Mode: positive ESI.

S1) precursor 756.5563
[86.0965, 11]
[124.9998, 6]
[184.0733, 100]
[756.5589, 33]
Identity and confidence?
Likely formula C42H78NO8P ([M+H]+, ion C42H79NO8P+). Likely class: Glycerophospholipids. (p = 0.97). RT 558 s.
Assigned peaks: 756.5589 C42H79NO8P+ (precursor) | 184.0733 C5H15NO4P+ | 124.9998 C2H6O4P+ | 86.0965 C5H12N+

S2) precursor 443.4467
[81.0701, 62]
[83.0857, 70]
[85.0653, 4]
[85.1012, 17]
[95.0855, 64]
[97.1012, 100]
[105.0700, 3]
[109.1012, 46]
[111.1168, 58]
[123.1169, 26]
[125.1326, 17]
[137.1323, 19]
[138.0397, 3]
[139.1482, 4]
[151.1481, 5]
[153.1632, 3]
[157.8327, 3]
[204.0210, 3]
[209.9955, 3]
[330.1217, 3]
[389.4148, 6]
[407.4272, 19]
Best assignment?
Likely formula C28H58O3 ([M+H]+, ion C28H59O3+). Likely class: Fatty Acyls. (p = 0.99). RT 564 s.
Assigned peaks: 389.4148 C28H53+ (loss of 3 H2O) | 151.1481 C11H19+ | 139.1482 C10H19+ | 137.1323 C10H17+ | 125.1326 C9H17+ | 123.1169 C9H15+ | 111.1168 C8H15+ | 109.1012 C8H13+ | 97.1012 C7H13+ | 95.0855 C7H11+ | 85.1012 C6H13+ | 83.0857 C6H11+ | 81.0701 C6H9+
Possible structures for C28H58O3 [M+H]+ (probability): octacosane-1,10,28-triol, OCCCCCCCCCCCCCCCCCCC(O)CCCCCCCCCO: 0.17 | octacosane-1,3,27-triol, CC(O)CCCCCCCCCCCCCCCCCCCCCCCC(O)CCO: 0.06 | none of these: 0.77

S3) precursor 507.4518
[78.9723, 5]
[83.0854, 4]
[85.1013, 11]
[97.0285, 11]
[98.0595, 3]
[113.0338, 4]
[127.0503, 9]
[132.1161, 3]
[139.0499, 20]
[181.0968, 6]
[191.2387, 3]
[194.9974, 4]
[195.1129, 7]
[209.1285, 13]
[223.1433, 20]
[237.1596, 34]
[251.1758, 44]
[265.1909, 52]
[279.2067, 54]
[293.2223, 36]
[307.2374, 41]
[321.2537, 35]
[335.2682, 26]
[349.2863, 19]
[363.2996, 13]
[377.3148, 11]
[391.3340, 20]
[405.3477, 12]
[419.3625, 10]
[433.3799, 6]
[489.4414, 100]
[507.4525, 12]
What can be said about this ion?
Tentative composition C31H59N2O3+. (p = 0.78). RT 565 s.
Assigned peaks: 507.4525 C31H59N2O3+ (precursor) | 489.4414 C31H57N2O2+ (loss of H2O) | 433.3799 C27H49N2O2+ (loss of C4H10O) | 419.3625 C26H47N2O2+ (loss of C5H12O) | 405.3477 C25H45N2O2+ | 363.2996 C22H39N2O2+ | 349.2863 C21H37N2O2+ | 321.2537 C19H33N2O2+ | 307.2374 C18H31N2O2+ | 293.2223 C17H29N2O2+ | 279.2067 C16H27N2O2+ | 265.1909 C15H25N2O2+ | 251.1758 C14H23N2O2+ | 237.1596 C13H21N2O2+ | 223.1433 C12H19N2O2+ | 209.1285 C11H17N2O2+ | 195.1129 C10H15N2O2+ | 181.0968 C9H13N2O2+ | 139.0499 C6H7N2O2+ | 127.0503 C5H7N2O2+ | 97.0285 C5H5O2+ | 85.1013 C6H13+

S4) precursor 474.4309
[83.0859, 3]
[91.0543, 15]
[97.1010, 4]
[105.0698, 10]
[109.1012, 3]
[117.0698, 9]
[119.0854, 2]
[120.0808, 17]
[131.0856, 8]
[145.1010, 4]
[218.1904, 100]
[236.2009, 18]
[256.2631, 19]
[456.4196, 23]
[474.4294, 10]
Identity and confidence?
Likely formula C31H55NO2 ([M+H]+, ion C31H56NO2+). (p = 0.93). RT 571 s.
Assigned peaks: 474.4294 C31H56NO2+ (precursor) | 456.4196 C31H54NO+ (loss of H2O) | 256.2631 C16H34NO+ | 236.2009 C15H26NO+ | 218.1904 C15H24N+ | 131.0856 C10H11+ | 120.0808 C8H10N+ | 117.0698 C9H9+ | 105.0698 C8H9+ | 91.0543 C7H7+

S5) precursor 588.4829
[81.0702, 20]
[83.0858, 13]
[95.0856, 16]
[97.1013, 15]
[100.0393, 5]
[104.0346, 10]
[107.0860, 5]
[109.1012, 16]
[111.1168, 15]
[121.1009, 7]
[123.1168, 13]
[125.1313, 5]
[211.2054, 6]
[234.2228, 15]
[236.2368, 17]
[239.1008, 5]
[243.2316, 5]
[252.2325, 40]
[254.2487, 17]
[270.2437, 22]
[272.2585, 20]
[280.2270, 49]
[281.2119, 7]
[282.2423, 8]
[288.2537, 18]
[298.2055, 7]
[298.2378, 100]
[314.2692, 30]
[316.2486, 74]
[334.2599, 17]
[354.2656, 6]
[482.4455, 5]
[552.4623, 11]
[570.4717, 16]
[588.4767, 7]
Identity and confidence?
Likely formula C33H65NO7 ([M+H]+, ion C33H66NO7+). (p = 0.97). RT 579 s.
Assigned peaks: 588.4767 C33H66NO7+ (precursor) | 570.4717 C33H64NO6+ (loss of H2O) | 552.4623 C33H62NO5+ (loss of 2 H2O) | 334.2599 C17H36NO5+ | 316.2486 C17H34NO4+ | 314.2692 C18H36NO3+ | 298.2378 C17H32NO3+ | 288.2537 C16H34NO3+ | 282.2423 C17H32NO2+ | 281.2119 C17H29O3+ | 280.2270 C17H30NO2+ | 272.2585 C16H34NO2+ | 270.2437 C16H32NO2+ | 254.2487 C16H32NO+ | 252.2325 C16H30NO+ | 243.2316 C15H31O2+ | 236.2368 C16H30N+ | 211.2054 C14H27O+ | 123.1168 C9H15+ | 121.1009 C9H13+ | 111.1168 C8H15+ | 109.1012 C8H13+ | 107.0860 C8H11+ | 104.0346 C3H6NO3+ | 100.0393 C4H6NO2+ | 97.1013 C7H13+ | 95.0856 C7H11+ | 83.0858 C6H11+ | 81.0702 C6H9+

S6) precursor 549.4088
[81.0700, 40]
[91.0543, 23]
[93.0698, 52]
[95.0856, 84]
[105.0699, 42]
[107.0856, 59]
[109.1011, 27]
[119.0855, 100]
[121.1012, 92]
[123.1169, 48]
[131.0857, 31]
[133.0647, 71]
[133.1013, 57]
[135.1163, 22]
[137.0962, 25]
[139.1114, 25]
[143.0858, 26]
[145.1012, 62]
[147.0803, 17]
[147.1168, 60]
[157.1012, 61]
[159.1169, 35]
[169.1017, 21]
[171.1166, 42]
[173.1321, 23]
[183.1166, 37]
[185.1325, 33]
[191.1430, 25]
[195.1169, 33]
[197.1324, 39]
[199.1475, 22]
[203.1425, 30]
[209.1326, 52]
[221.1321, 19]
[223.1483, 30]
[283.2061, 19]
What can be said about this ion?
Tentative composition C40H53O+. Likely class: Prenol lipids. (p = 0.76). RT 582 s.
Assigned peaks: 283.2061 C20H27O+ | 223.1483 C17H19+ | 221.1321 C17H17+ | 209.1326 C16H17+ | 203.1425 C14H19O+ | 199.1475 C15H19+ | 197.1324 C15H17+ | 195.1169 C15H15+ | 191.1430 C13H19O+ | 185.1325 C14H17+ | 183.1166 C14H15+ | 173.1321 C13H17+ | 171.1166 C13H15+ | 169.1017 C13H13+ | 159.1169 C12H15+ | 157.1012 C12H13+ | 147.1168 C11H15+ | 147.0803 C10H11O+ | 145.1012 C11H13+ | 143.0858 C11H11+ | 139.1114 C9H15O+ | 137.0962 C9H13O+ | 135.1163 C10H15+ | 133.1013 C10H13+ | 133.0647 C9H9O+ | 131.0857 C10H11+ | 123.1169 C9H15+ | 121.1012 C9H13+ | 119.0855 C9H11+ | 109.1011 C8H13+ | 107.0856 C8H11+ | 105.0699 C8H9+ | 95.0856 C7H11+ | 93.0698 C7H9+ | 91.0543 C7H7+ | 81.0700 C6H9+

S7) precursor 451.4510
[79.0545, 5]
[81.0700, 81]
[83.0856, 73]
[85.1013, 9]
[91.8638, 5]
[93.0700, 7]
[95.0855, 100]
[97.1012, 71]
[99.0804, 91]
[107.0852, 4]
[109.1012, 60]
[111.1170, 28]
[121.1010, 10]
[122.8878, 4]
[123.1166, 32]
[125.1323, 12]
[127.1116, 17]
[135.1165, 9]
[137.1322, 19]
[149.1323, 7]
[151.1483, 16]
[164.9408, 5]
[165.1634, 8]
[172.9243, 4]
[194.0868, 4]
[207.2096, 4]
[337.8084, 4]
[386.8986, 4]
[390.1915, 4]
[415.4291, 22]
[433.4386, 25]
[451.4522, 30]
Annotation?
Composition C30H59O2+; not identified further. (p = 0.99). RT 585 s.
Assigned peaks: 451.4522 C30H59O2+ (precursor) | 415.4291 C30H55+ (loss of 2 H2O) | 165.1634 C12H21+ | 151.1483 C11H19+ | 149.1323 C11H17+ | 137.1322 C10H17+ | 135.1165 C10H15+ | 127.1116 C8H15O+ | 125.1323 C9H17+ | 123.1166 C9H15+ | 121.1010 C9H13+ | 111.1170 C8H15+ | 109.1012 C8H13+ | 99.0804 C6H11O+ | 97.1012 C7H13+ | 95.0855 C7H11+ | 93.0700 C7H9+ | 85.1013 C6H13+ | 83.0856 C6H11+ | 81.0700 C6H9+ | 79.0545 C6H7+

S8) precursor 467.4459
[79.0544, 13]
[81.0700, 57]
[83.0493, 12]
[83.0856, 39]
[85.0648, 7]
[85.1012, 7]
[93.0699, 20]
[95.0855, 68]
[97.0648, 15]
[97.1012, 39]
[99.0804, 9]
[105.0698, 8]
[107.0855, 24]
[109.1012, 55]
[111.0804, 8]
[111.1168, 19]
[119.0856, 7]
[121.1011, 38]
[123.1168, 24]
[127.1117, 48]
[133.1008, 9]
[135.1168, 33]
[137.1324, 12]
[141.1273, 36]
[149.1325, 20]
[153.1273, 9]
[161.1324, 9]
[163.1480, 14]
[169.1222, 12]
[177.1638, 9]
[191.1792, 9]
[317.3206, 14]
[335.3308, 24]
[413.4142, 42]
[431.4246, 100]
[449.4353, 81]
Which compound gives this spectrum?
Likely formula C30H58O3 ([M+H]+, ion C30H59O3+). Likely class: Fatty Acyls. (p = 0.78). RT 592 s.
Assigned peaks: 449.4353 C30H57O2+ (loss of H2O) | 431.4246 C30H55O+ (loss of 2 H2O) | 413.4142 C30H53+ (loss of 3 H2O) | 335.3308 C23H43O+ | 191.1792 C14H23+ | 177.1638 C13H21+ | 169.1222 C10H17O2+ | 163.1480 C12H19+ | 161.1324 C12H17+ | 153.1273 C10H17O+ | 149.1325 C11H17+ | 141.1273 C9H17O+ | 137.1324 C10H17+ | 135.1168 C10H15+ | 133.1008 C10H13+ | 127.1117 C8H15O+ | 123.1168 C9H15+ | 121.1011 C9H13+ | 119.0856 C9H11+ | 111.1168 C8H15+ | 111.0804 C7H11O+ | 109.1012 C8H13+ | 107.0855 C8H11+ | 105.0698 C8H9+ | 99.0804 C6H11O+ | 97.1012 C7H13+ | 97.0648 C6H9O+ | 95.0855 C7H11+ | 93.0699 C7H9+ | 85.1012 C6H13+ | 85.0648 C5H9O+ | 83.0856 C6H11+ | 83.0493 C5H7O+ | 81.0700 C6H9+ | 79.0544 C6H7+

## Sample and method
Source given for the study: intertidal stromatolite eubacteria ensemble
Acquired on: Q Exactive
Preparation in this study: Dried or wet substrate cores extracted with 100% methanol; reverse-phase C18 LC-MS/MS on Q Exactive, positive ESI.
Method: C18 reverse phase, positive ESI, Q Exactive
Setting: Middle of pool
Extract: methanol (100%)
Material: stromatolite substrate core
Time: day 1
Core depth: top
Study: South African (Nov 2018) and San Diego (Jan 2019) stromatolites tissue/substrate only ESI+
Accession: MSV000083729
